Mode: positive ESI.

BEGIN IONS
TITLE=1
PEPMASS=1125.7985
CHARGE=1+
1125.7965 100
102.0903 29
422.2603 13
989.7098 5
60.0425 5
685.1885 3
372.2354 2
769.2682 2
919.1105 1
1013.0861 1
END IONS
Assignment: No confident match or formula. Eluted at 7.4 min.

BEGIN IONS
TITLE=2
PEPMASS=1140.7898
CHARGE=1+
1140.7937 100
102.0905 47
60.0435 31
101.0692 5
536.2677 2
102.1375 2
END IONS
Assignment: Unknown. Eluted at 7.2 min.

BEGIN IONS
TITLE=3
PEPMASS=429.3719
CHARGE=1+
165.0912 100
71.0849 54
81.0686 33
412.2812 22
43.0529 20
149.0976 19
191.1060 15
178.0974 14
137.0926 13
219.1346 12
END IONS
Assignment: Composition C29H49O2+; not identified further. Estimated probability 0.98. Eluted at 6.9 min.

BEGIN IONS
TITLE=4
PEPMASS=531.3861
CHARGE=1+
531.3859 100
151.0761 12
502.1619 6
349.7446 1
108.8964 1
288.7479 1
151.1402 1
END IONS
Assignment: Ion C27H56NaO8+, likely [M+Na]+ of C27H56O8; structure open. Another ion of the same compound would help confirm this. Estimated probability 0.91. Eluted at 7.4 min.

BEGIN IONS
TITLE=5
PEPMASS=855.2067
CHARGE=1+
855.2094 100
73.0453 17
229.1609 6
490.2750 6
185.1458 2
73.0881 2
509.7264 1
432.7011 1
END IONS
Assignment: Unassigned. Eluted at 7.6 min.

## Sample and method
Source: Thapsia garganica
Preparation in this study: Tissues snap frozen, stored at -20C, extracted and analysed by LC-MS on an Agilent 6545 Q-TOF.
Data set: Thapsia Chemical Defense
